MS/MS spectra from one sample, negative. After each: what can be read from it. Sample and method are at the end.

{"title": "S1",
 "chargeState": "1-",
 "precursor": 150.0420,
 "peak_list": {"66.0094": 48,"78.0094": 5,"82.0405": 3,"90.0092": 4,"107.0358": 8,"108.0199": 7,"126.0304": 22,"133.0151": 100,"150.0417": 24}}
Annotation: C5H5N5O, seen as [M-H]-. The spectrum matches guanine, Nc1nc2nc[nH]c2c(=O)[nH]1 (MSI level 2). Class: Organoheterocyclic compounds > Imidazopyrimidines. Retention 3.7 min. Collision energy 35.
Annotated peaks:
- m/z 150.0417 precursor
- m/z 108.0199 C4H2N3O- (CH2N2 lost)
- m/z 107.0358 C4H3N4- (HNCO lost)
- m/z 90.0092 C4N3- (CH4N2O lost)
- m/z 82.0405 C3H4N3- (C2N2O lost)
- m/z 78.0094 C3N3- (C2H4N2O lost)

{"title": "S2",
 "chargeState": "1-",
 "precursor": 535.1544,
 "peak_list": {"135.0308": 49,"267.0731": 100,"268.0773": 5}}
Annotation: Composition C20H23N8O10-; not identified further. Likely class: Purine nucleosides. Estimated probability 0.99. Retention 3.7 min. Collision energy 35.
Annotated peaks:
- m/z 135.0308 C5H3N4O-

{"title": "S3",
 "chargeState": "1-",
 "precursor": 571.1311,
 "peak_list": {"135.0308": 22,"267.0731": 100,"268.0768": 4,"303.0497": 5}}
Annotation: Composition C20H24ClN8O10-; not identified further. This ion alone may not settle the call. Estimated probability 0.97. Retention 3.7 min. Collision energy 35.
Annotated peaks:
- m/z 135.0308 C5H3N4O-

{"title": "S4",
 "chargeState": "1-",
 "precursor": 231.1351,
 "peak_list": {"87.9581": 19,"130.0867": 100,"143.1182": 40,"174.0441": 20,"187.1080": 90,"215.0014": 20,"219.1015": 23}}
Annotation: Likely formula C10H20N2O4 ([M-H]-, ion C10H19N2O4-). Likely class: Carboxylic acids and derivatives. Estimated probability 0.96. Retention 3.8 min. Collision energy 35.
Annotated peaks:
- m/z 187.1080 C8H15N2O3- (C2H4O lost)
- m/z 143.1182 C7H15N2O- (C3H4O3 lost)
- m/z 130.0867 C6H12NO2-
Candidates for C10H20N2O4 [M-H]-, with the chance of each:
- 0.30 Threonylleucine, CC(C)CC(NC(=O)C(N)C(C)O)C(=O)O
- 0.20 Thr-Ile, CCC(C)C(NC(=O)C(N)C(C)O)C(=O)O
- 0.50 other

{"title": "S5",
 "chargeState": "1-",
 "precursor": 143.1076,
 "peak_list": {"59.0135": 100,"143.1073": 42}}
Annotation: Likely formula C8H16O2 ([M-H]-, ion C8H15O2-). Estimated probability 0.96. Retention 3.8 min. Collision energy 35.
Annotated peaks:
- m/z 143.1073 precursor
- m/z 59.0135 C2H3O2- (C6H12 lost)
Candidates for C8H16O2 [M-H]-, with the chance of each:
- 0.25 Hexyl acetate, CCCCCCOC(C)=O
- 0.75 other

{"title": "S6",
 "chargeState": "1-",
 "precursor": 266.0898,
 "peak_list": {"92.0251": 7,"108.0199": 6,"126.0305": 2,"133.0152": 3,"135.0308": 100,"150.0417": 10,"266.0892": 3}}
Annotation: Likely formula C10H13N5O4 ([M-H]-, ion C10H12N5O4-). Estimated probability 1.00. Retention 3.8 min. Collision energy 35.
Annotated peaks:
- m/z 266.0892 precursor
- m/z 150.0417 C5H4N5O-
- m/z 135.0308 C5H3N4O-
- m/z 108.0199 C4H2N3O-
- m/z 92.0251 C4H2N3-
Candidates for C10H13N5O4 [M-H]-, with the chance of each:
- 0.08 2'-Deoxyguanosine, N=c1nc(O)c2ncn(C3CC(O)C(CO)O3)c2[nH]1
- 0.05 NC1C(O)C(CO)OC1n1cnc2c(=O)[nH]cnc21
- 0.04 Nc1nc2c(ncn2CC2(CO)OC2CO)c(=O)[nH]1
- 0.83 other

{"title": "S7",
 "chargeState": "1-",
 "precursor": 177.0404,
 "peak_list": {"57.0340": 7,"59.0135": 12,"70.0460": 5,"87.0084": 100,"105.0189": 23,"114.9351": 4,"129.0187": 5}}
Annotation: Composition C6H9O6-; not identified further. Estimated probability 1.00. Retention 3.8 min. Collision energy 35.
Annotated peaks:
- m/z 129.0187 C5H5O4- (CH4O2 lost)
- m/z 105.0189 C3H5O4- (C3H4O2 lost)
- m/z 87.0084 C3H3O3- (C3H6O3 lost)
- m/z 59.0135 C2H3O2-
- m/z 57.0340 C3H5O-

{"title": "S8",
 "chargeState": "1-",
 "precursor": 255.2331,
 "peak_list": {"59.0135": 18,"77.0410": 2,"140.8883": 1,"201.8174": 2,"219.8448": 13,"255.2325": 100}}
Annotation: Composition C16H31O2-; not identified further. Estimated probability 1.00. Retention 3.9 min. Collision energy 35.
Annotated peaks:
- m/z 255.2325 precursor
- m/z 59.0135 C2H3O2-
Candidates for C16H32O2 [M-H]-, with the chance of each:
- 0.25 Tetradecyl acetate, CCCCCCCCCCCCCCOC(C)=O
- 0.05 tetradecan-2-yl acetate, CCCCCCCCCCCCC(C)OC(C)=O
- 0.04 tetradecan-6-yl acetate, CCCCCCCCC(CCCCC)OC(C)=O
- 0.04 tetradecan-7-yl acetate, CCCCCCCC(CCCCCC)OC(C)=O
- 0.62 other

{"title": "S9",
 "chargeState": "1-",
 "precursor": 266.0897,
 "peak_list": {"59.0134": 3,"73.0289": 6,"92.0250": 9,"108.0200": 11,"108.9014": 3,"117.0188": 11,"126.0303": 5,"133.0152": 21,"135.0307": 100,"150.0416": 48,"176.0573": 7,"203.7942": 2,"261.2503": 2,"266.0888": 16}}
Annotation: Likely formula C10H13N5O4 ([M-H]-, ion C10H12N5O4-). Estimated probability 0.99. Retention 3.9 min. Collision energy 35.
Annotated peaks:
- m/z 266.0888 precursor
- m/z 176.0573 C7H6N5O- (C3H6O3 lost)
- m/z 150.0416 C5H4N5O-
- m/z 135.0307 C5H3N4O-
- m/z 126.0303 C4H4N3O2-
- m/z 117.0188 C4H5O4-
- m/z 108.0200 C4H2N3O-
- m/z 92.0250 C4H2N3-
- m/z 73.0289 C3H5O2-
Candidates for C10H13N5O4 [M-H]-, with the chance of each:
- 0.08 2'-Deoxyguanosine, N=c1nc(O)c2ncn(C3CC(O)C(CO)O3)c2[nH]1
- 0.05 NC1C(O)C(CO)OC1n1cnc2c(=O)[nH]cnc21
- 0.04 Nc1nc2c(ncn2CC2(CO)OC2CO)c(=O)[nH]1
- 0.83 other

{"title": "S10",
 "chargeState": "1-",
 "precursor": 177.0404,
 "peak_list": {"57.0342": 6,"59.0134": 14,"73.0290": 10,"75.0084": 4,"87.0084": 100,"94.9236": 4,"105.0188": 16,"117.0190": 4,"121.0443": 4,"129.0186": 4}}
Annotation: 2-keto-3-deoxy-d-gluconic acid, C6H10O6, [M-H]-, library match (level 2). SMILES O=C(O)C(=O)CC(O)C(O)CO. Retention 3.9 min. Collision energy 35.
Annotated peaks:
- m/z 129.0186 C5H5O4- (CH4O2 lost)
- m/z 87.0084 C3H3O3- (C3H6O3 lost)
- m/z 73.0290 C3H5O2-
- m/z 59.0134 C2H3O2- acetate or sugar cross-ring ion
- m/z 57.0342 C3H5O-

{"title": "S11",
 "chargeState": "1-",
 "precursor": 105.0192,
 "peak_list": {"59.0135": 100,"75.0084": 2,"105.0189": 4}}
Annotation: Composition C3H5O4-; not identified further. Estimated probability 1.00. Retention 3.9 min. Collision energy 35.
Annotated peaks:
- m/z 105.0189 precursor
- m/z 59.0135 C2H3O2- (CH2O2 lost)

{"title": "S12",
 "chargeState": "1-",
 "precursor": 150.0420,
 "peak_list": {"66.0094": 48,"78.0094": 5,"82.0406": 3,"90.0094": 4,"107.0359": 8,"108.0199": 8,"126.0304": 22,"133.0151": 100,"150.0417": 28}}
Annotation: Putatively guanine (C5H5N5O, [M-H]-): Nc1nc2nc[nH]c2c(=O)[nH]1 A positional isomer or stereoisomer could give the same spectrum. Possibly an in-source product of S9. Retention 3.9 min. Collision energy 35.
Annotated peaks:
- m/z 150.0417 precursor
- m/z 108.0199 C4H2N3O- (CH2N2 lost)
- m/z 107.0359 C4H3N4- (HNCO lost)
- m/z 90.0094 C4N3- (CH4N2O lost)
- m/z 82.0406 C3H4N3- (C2N2O lost)
- m/z 78.0094 C3N3- (C2H4N2O lost)

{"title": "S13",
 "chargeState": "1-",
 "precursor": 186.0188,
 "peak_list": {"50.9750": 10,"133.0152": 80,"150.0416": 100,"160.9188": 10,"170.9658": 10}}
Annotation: Likely formula C5H6ClN5O ([M-H]-, ion C5H5ClN5O-). Estimated probability 0.80. Retention 3.9 min. Collision energy 35.
Annotated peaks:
- m/z 150.0416 C5H4N5O- (HCl lost)

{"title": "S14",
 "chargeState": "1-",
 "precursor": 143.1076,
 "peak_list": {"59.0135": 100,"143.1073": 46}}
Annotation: Likely formula C8H16O2 ([M-H]-, ion C8H15O2-). Estimated probability 0.90. Retention 4.0 min. Collision energy 35.
Annotated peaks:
- m/z 143.1073 precursor
- m/z 59.0135 C2H3O2- (C6H12 lost)
Candidates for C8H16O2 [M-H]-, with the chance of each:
- 0.25 Hexyl acetate, CCCCCCOC(C)=O
- 0.75 other

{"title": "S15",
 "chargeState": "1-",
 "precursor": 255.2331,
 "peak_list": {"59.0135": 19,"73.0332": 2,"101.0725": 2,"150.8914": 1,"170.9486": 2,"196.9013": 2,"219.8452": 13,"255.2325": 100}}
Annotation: Composition C16H31O2-; not identified further. Estimated probability 0.99. Retention 4.0 min. Collision energy 35.
Annotated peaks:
- m/z 255.2325 precursor
- m/z 59.0135 C2H3O2-

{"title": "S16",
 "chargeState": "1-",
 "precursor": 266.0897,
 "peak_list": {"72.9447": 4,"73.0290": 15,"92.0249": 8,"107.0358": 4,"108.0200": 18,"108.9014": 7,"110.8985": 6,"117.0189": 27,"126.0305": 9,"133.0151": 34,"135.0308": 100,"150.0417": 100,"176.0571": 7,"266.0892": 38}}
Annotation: Likely formula C10H13N5O4 ([M-H]-, ion C10H12N5O4-). Likely class: Purine nucleosides. Estimated probability 0.97. Retention 4.0 min. Collision energy 35.
Annotated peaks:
- m/z 266.0892 precursor
- m/z 176.0571 C7H6N5O- (C3H6O3 lost)
- m/z 150.0417 C5H4N5O-
- m/z 135.0308 C5H3N4O-
- m/z 126.0305 C4H4N3O2-
- m/z 117.0189 C4H5O4-
- m/z 108.0200 C4H2N3O-
- m/z 107.0358 C4H3N4-
- m/z 92.0249 C4H2N3-
- m/z 73.0290 C3H5O2-
Candidates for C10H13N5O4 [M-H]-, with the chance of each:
- 0.08 2'-Deoxyguanosine, N=c1nc(O)c2ncn(C3CC(O)C(CO)O3)c2[nH]1
- 0.05 NC1C(O)C(CO)OC1n1cnc2c(=O)[nH]cnc21
- 0.04 Nc1nc2c(ncn2CC2(CO)OC2CO)c(=O)[nH]1
- 0.83 other

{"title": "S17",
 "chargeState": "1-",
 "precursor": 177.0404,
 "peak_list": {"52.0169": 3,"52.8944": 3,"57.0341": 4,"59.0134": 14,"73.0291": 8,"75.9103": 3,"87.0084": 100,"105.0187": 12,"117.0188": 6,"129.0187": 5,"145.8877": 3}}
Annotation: 2-keto-3-deoxy-d-gluconic acid, C6H10O6, [M-H]-, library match (level 2). SMILES O=C(O)C(=O)CC(O)C(O)CO. Retention 4.0 min. Collision energy 35.
Annotated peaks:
- m/z 129.0187 C5H5O4- (CH4O2 lost)
- m/z 87.0084 C3H3O3- (C3H6O3 lost)
- m/z 73.0291 C3H5O2-
- m/z 59.0134 C2H3O2- acetate or sugar cross-ring ion
- m/z 57.0341 C3H5O-

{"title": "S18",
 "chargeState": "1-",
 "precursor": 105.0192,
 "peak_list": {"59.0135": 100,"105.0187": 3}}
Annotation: Composition C3H5O4-; not identified further. Estimated probability 1.00. Retention 4.0 min. Collision energy 35.
Annotated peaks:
- m/z 105.0187 precursor
- m/z 59.0135 C2H3O2- (CH2O2 lost)

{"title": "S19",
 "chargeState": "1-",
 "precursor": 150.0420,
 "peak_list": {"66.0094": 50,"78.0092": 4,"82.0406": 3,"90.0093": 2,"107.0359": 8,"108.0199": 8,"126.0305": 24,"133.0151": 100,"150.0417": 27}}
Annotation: Level 2: guanine | C5H5N5O | [M-H]- | Nc1nc2nc[nH]c2c(=O)[nH]1 Possibly an in-source product of S13. Retention 4.0 min. Collision energy 35.
Annotated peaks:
- m/z 150.0417 precursor
- m/z 108.0199 C4H2N3O- (CH2N2 lost)
- m/z 107.0359 C4H3N4- (HNCO lost)
- m/z 90.0093 C4N3- (CH4N2O lost)
- m/z 82.0406 C3H4N3- (C2N2O lost)
- m/z 78.0092 C3N3- (C2H4N2O lost)

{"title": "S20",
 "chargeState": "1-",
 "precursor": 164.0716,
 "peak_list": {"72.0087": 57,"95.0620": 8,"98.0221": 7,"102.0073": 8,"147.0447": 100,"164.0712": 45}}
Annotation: Likely formula C9H11NO2 ([M-H]-, ion C9H10NO2-). Estimated probability 0.98. Retention 4.0 min. Collision energy 35.
Annotated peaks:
- m/z 164.0712 precursor
- m/z 147.0447 C9H7O2- (NH3 lost)
- m/z 72.0087 C2H2NO2- (C7H8 lost)
Candidates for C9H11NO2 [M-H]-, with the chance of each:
- 0.32 Phenylalanine, NC(Cc1ccccc1)C(=O)O
- 0.68 other

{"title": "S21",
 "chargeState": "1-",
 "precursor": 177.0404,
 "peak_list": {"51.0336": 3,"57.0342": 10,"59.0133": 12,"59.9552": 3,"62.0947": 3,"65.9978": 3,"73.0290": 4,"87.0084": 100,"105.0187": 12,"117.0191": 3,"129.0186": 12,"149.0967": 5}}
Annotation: C6H10O6, seen as [M-H]-. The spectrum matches 2-keto-3-deoxy-d-gluconic acid, OC(CO)C(O)CC(=O)C(=O)O (MSI level 2). Compound class: Keto acids and derivatives. Retention 4.1 min. Collision energy 35.
Annotated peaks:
- m/z 129.0186 C5H5O4- (CH4O2 lost)
- m/z 87.0084 C3H3O3- (C3H6O3 lost)
- m/z 73.0290 C3H5O2-
- m/z 59.0133 C2H3O2- acetate or sugar cross-ring ion
- m/z 57.0342 C3H5O-

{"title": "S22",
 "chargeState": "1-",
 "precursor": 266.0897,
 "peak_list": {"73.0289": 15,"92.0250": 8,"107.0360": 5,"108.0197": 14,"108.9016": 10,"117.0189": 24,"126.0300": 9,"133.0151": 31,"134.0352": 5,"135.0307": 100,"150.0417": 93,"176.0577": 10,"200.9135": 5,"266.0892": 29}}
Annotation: Likely formula C10H13N5O4 ([M-H]-, ion C10H12N5O4-). Likely class: Purine nucleosides. Estimated probability 0.98. Retention 4.1 min. Collision energy 35.
Annotated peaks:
- m/z 266.0892 precursor
- m/z 176.0577 C7H6N5O- (C3H6O3 lost)
- m/z 150.0417 C5H4N5O-
- m/z 135.0307 C5H3N4O-
- m/z 134.0352 C6H4N3O-
- m/z 126.0300 C4H4N3O2-
- m/z 117.0189 C4H5O4-
- m/z 108.0197 C4H2N3O-
- m/z 107.0360 C4H3N4-
- m/z 92.0250 C4H2N3-
- m/z 73.0289 C3H5O2-
Candidates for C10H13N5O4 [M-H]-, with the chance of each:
- 0.08 2'-Deoxyguanosine, N=c1nc(O)c2ncn(C3CC(O)C(CO)O3)c2[nH]1
- 0.05 NC1C(O)C(CO)OC1n1cnc2c(=O)[nH]cnc21
- 0.04 Nc1nc2c(ncn2CC2(CO)OC2CO)c(=O)[nH]1
- 0.83 other

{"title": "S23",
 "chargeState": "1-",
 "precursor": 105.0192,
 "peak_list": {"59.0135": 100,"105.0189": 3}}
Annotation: Composition C3H5O4-; not identified further. Estimated probability 0.95. Retention 4.1 min. Collision energy 35.
Annotated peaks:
- m/z 105.0189 precursor
- m/z 59.0135 C2H3O2- (CH2O2 lost)

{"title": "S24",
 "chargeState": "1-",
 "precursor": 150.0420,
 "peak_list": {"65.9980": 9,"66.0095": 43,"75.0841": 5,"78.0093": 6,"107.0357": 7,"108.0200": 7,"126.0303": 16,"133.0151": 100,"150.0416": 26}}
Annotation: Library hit: guanine; C5H5N5O; [M-H]-; Nc1nc2nc[nH]c2c(=O)[nH]1. Compound class: Organoheterocyclic compounds / Imidazopyrimidines. Possibly an in-source product of S22. Retention 4.1 min. Collision energy 35.
Annotated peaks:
- m/z 150.0416 precursor
- m/z 108.0200 C4H2N3O- (CH2N2 lost)
- m/z 107.0357 C4H3N4- (HNCO lost)
- m/z 78.0093 C3N3- (C2H4N2O lost)

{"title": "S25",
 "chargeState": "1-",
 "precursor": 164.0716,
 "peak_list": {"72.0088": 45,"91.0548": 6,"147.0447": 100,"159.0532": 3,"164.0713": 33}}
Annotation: C9H11NO2, seen as [M-H]-; assigned to Phenylalanine, NC(Cc1ccccc1)C(=O)O. Likely class: Carboxylic acids and derivatives. Estimated probability 0.97. Retention 4.1 min. Collision energy 35.
Annotated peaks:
- m/z 164.0713 precursor
- m/z 147.0447 C9H7O2- (NH3 lost)
- m/z 91.0548 C7H7- (C2H3NO2 lost)
- m/z 72.0088 C2H2NO2- (C7H8 lost)
Candidates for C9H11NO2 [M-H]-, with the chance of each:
- 0.97 Phenylalanine, NC(Cc1ccccc1)C(=O)O
- 0.03 other

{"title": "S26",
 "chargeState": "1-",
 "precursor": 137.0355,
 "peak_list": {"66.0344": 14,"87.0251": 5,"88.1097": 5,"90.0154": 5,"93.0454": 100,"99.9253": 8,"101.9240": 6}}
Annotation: Likely formula C6H6N2O2 ([M-H]-, ion C6H5N2O2-). Estimated probability 0.97. Retention 4.1 min. Collision energy 35.
Annotated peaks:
- m/z 93.0454 C5H5N2- (CO2 lost)
- m/z 66.0344 C4H4N- (C2HNO2 lost)
Candidates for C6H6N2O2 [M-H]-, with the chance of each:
- 0.26 Urocanic acid, O=C(O)C=Cc1cnc[nH]1
- 0.08 2-aminonicotinic acid, Nc1ncccc1C(=O)O
- 0.03 6-aminonicotinic acid, Nc1ccc(C(=O)O)cn1
- 0.63 other

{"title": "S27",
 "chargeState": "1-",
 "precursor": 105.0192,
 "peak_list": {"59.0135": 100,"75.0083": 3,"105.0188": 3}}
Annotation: Composition C3H5O4-; not identified further. Estimated probability 1.00. Retention 4.1 min. Collision energy 35.
Annotated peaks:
- m/z 105.0188 precursor
- m/z 59.0135 C2H3O2- (CH2O2 lost)

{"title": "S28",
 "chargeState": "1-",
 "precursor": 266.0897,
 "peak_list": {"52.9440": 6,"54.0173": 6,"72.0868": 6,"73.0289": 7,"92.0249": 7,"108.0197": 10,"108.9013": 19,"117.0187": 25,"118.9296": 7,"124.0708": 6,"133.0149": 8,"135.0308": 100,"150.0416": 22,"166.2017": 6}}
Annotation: Likely formula C10H13N5O4 ([M-H]-, ion C10H12N5O4-). Likely class: Purine nucleosides. Estimated probability 0.96. Retention 4.2 min. Collision energy 35.
Annotated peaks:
- m/z 150.0416 C5H4N5O-
- m/z 135.0308 C5H3N4O-
- m/z 117.0187 C4H5O4-
- m/z 108.0197 C4H2N3O-
- m/z 92.0249 C4H2N3-
- m/z 73.0289 C3H5O2-
Candidates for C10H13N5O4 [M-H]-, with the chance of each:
- 0.08 2'-Deoxyguanosine, N=c1nc(O)c2ncn(C3CC(O)C(CO)O3)c2[nH]1
- 0.05 NC1C(O)C(CO)OC1n1cnc2c(=O)[nH]cnc21
- 0.04 Nc1nc2c(ncn2CC2(CO)OC2CO)c(=O)[nH]1
- 0.83 other

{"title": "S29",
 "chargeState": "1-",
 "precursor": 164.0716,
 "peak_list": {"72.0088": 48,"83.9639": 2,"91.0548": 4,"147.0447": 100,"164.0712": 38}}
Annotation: C9H11NO2, seen as [M-H]-; assigned to Phenylalanine, NC(Cc1ccccc1)C(=O)O. Estimated probability 0.97. Retention 4.2 min. Collision energy 35.
Annotated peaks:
- m/z 164.0712 precursor
- m/z 147.0447 C9H7O2- (NH3 lost)
- m/z 91.0548 C7H7- (C2H3NO2 lost)
- m/z 72.0088 C2H2NO2- (C7H8 lost)
Candidates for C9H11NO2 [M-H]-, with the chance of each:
- 0.97 Phenylalanine, NC(Cc1ccccc1)C(=O)O
- 0.03 other

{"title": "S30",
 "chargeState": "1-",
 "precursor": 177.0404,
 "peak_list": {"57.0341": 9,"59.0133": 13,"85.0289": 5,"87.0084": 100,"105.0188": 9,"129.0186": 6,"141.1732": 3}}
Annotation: Level 2: 2-keto-3-deoxy-d-gluconic acid | C6H10O6 | [M-H]- | OC(CC(=O)C(=O)O)C(O)CO. Retention 4.2 min. Collision energy 35.
Annotated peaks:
- m/z 129.0186 C5H5O4- (CH4O2 lost)
- m/z 87.0084 C3H3O3- (C3H6O3 lost)
- m/z 85.0289 C4H5O2- (C2H4O4 lost)
- m/z 59.0133 C2H3O2- acetate or sugar cross-ring ion
- m/z 57.0341 C3H5O-

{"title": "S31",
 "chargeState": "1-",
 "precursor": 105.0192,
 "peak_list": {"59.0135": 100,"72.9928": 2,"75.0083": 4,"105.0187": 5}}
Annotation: Composition C3H5O4-; not identified further. Estimated probability 1.00. Retention 4.2 min. Collision energy 35.
Annotated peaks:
- m/z 105.0187 precursor
- m/z 75.0083 C2H3O3- (CH2O lost)
- m/z 59.0135 C2H3O2- (CH2O2 lost)

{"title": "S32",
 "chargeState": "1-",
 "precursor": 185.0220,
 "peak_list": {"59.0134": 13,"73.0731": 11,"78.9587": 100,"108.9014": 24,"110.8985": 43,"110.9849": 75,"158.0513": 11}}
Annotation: Composition C4H10O6P-; not identified further. Estimated probability 0.98. Retention 4.3 min. Collision energy 35.
Annotated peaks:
- m/z 110.9849 CH4O4P- (C3H6O2 lost)
- m/z 78.9587 O3P-
- m/z 59.0134 C2H3O2-

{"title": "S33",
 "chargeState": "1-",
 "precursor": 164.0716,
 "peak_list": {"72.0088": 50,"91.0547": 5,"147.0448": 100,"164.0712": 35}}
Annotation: C9H11NO2, seen as [M-H]-; assigned to Phenylalanine, NC(Cc1ccccc1)C(=O)O. Likely class: Carboxylic acids and derivatives. Estimated probability 0.97. Retention 4.3 min. Collision energy 35.
Annotated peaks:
- m/z 164.0712 precursor
- m/z 147.0448 C9H7O2- (NH3 lost)
- m/z 91.0547 C7H7- (C2H3NO2 lost)
- m/z 72.0088 C2H2NO2- (C7H8 lost)
Candidates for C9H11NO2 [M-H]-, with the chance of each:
- 0.97 Phenylalanine, NC(Cc1ccccc1)C(=O)O
- 0.03 other

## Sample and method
Sample origin: Vibrio cholerae
Mass spectrometer: Thermo Fusion Orbitrap
Study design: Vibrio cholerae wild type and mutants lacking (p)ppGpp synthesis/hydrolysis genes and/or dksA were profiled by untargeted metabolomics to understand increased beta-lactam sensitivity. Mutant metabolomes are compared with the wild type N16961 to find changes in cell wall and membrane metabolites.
Material: bacterial cells
Method: hilic neg
Strain: N16961 background
Study: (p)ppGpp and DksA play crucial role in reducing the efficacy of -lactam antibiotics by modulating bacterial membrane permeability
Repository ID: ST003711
